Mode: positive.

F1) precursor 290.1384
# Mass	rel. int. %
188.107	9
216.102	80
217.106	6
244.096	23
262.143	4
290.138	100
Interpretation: C16H20NO4+; most likely C16H19NO4 as [M+H]+. No structure assigned. Estimated probability 0.96. It comes off at 1.5 min.
Peaks:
m/z 290.138 C16H20NO4+ precursor
m/z 262.143 C15H20NO3+ loss of CO
m/z 244.096 C14H14NO3+ loss of C2H6O
m/z 216.102 C13H14NO2+ loss of C3H6O2
m/z 188.107 C12H14NO+

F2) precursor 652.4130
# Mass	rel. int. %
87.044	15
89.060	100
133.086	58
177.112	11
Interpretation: Tentative: HO-PEG14-OH (C28H58O15, [M+NH4]+), OCCOCCOCCOCCOCCOCCOCCOCCOCCOCCOCCOCCOCCOCCO, or a close isomer. It comes off at 1.8 min.
Peaks:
m/z 177.112 C8H17O4+
m/z 133.086 C6H13O3+
m/z 89.060 C4H9O2+
m/z 87.044 C4H7O2+

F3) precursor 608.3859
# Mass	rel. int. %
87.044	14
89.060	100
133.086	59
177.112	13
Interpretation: Tentative: HO-PEG13-OH (C26H54O14, [M+NH4]+), OCCOCCOCCOCCOCCOCCOCCOCCOCCOCCOCCOCCOCCO, or a close isomer. It comes off at 1.6 min.
Peaks:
m/z 177.112 C8H17O4+
m/z 133.086 C6H13O3+
m/z 89.060 C4H9O2+
m/z 87.044 C4H7O2+

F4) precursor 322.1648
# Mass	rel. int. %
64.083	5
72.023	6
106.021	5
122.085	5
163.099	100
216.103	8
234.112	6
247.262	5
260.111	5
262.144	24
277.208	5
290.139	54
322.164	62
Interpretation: Composition C17H24NO5+; not identified further. Estimated probability 0.94. It comes off at 1.2 min.
Peaks:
m/z 322.164 C17H24NO5+ precursor
m/z 290.139 C16H20NO4+ loss of CH4O
m/z 262.144 C15H20NO3+ loss of C2H4O2
m/z 234.112 C13H16NO3+ loss of C4H8O2
m/z 216.103 C13H14NO2+
m/z 163.099 C10H13NO+•

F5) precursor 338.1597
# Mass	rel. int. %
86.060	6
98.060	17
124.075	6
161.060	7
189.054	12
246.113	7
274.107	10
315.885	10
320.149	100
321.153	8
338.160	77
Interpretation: C17H24NO6+; most likely C17H23NO6 as [M+H]+. No structure assigned. Estimated probability 0.87. It comes off at 1.3 min.
Peaks:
m/z 338.160 C17H24NO6+ precursor
m/z 320.149 C17H22NO5+ loss of H2O
m/z 274.107 C15H16NO4+ loss of C2H8O2
m/z 246.113 C14H16NO3+ loss of C3H8O3
m/z 189.054 C11H9O3+
m/z 161.060 C10H9O2+
m/z 124.075 C7H10NO+
m/z 98.060 C5H8NO+
m/z 86.060 C4H8NO+

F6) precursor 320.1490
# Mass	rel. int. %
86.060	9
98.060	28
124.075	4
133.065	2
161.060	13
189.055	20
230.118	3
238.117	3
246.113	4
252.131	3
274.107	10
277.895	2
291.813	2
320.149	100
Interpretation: Ion formula probably C17H22NO5+. Estimated probability 0.79. It comes off at 1.3 min.
Peaks:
m/z 320.149 C17H22NO5+ precursor
m/z 274.107 C15H16NO4+ loss of C2H6O
m/z 246.113 C14H16NO3+ loss of C3H6O2
m/z 230.118 C14H16NO2+ loss of C3H6O3
m/z 189.055 C11H9O3+
m/z 161.060 C10H9O2+
m/z 133.065 C9H9O+
m/z 124.075 C7H10NO+
m/z 98.060 C5H8NO+
m/z 86.060 C4H8NO+

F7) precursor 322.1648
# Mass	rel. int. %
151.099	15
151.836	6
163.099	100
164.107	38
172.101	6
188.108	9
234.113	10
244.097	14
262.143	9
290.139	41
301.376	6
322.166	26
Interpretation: Composition C17H24NO5+; not identified further. Estimated probability 0.94. It comes off at 1.6 min.
Peaks:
m/z 322.166 C17H24NO5+ precursor
m/z 290.139 C16H20NO4+ loss of CH4O
m/z 262.143 C15H20NO3+ loss of C2H4O2
m/z 244.097 C14H14NO3+ loss of C3H10O2
m/z 234.113 C13H16NO3+ loss of C4H8O2
m/z 188.108 C12H14NO+
m/z 164.107 C10H14NO+
m/z 163.099 C10H13NO+•
m/z 151.099 C9H13NO+•

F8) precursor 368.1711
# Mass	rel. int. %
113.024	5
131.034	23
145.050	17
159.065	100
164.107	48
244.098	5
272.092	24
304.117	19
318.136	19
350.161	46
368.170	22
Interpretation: C18H26NO7+; most likely C18H25NO7 as [M+H]+. No structure assigned. Estimated probability 0.86. It comes off at 1.0 min.
Peaks:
m/z 368.170 C18H26NO7+ precursor
m/z 350.161 C18H24NO6+ loss of H2O
m/z 318.136 C17H20NO5+ loss of CH6O2
m/z 304.117 C16H18NO5+ loss of C2H8O2
m/z 272.092 C15H14NO4+ loss of C3H12O3
m/z 164.107 C10H14NO+
m/z 159.065 C7H11O4+
m/z 145.050 C6H9O4+
m/z 131.034 C5H7O4+
m/z 113.024 C5H5O3+

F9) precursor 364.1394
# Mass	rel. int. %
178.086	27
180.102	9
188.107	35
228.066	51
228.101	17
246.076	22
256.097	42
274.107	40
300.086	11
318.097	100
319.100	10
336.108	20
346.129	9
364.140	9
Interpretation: C18H22NO7+; most likely C18H21NO7 as [M+H]+. No structure assigned. Estimated probability 0.94. It comes off at 1.3 min.
Peaks:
m/z 364.140 C18H22NO7+ precursor
m/z 346.129 C18H20NO6+ loss of H2O
m/z 336.108 C16H18NO7+ loss of C2H4
m/z 318.097 C16H16NO6+ loss of C2H6O
m/z 300.086 C16H14NO5+ loss of C2H8O2
m/z 274.107 C15H16NO4+ loss of C3H6O3
m/z 256.097 C15H14NO3+
m/z 246.076 C13H12NO4+
m/z 228.101 C14H14NO2+
m/z 228.066 C13H10NO3+
m/z 188.107 C12H14NO+
m/z 180.102 C10H14NO2+
m/z 178.086 C10H12NO2+

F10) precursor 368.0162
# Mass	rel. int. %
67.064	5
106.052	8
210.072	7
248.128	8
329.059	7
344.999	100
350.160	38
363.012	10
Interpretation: Unknown. It comes off at 1.8 min.

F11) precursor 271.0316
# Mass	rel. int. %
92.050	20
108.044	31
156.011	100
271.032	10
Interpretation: Level 2: sulfamethizole | C9H10N4O2S2 | [M+H]+ | Cc1nnc(NS(=O)(=O)c2ccc(N)cc2)s1. Belongs to Benzene and substituted derivatives. It comes off at 1.8 min.
Peaks:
m/z 271.032 C9H11N4O2S2+ precursor
m/z 156.011 C6H6NO2S+ (*S(=O)(=O)c1ccc(N)cc1)
m/z 108.044 C6H6NO+
m/z 92.050 C6H6N+ (*c1ccc(N)cc1)

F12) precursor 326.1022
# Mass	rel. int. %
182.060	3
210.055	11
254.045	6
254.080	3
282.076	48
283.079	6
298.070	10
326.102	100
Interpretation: Composition C18H16NO5+; not identified further. Estimated probability 0.95. It comes off at 1.2 min.
Peaks:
m/z 326.102 C18H16NO5+ precursor
m/z 298.070 C16H12NO5+ loss of C2H4
m/z 282.076 C16H12NO4+ loss of C2H4O
m/z 254.080 C15H12NO3+ loss of C3H4O2
m/z 254.045 C14H8NO4+ loss of C4H8O
m/z 210.055 C13H8NO2+
m/z 182.060 C12H8NO+

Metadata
Instrument: Q-Exactive plus
Sample: run type: pooled QC
Dataset: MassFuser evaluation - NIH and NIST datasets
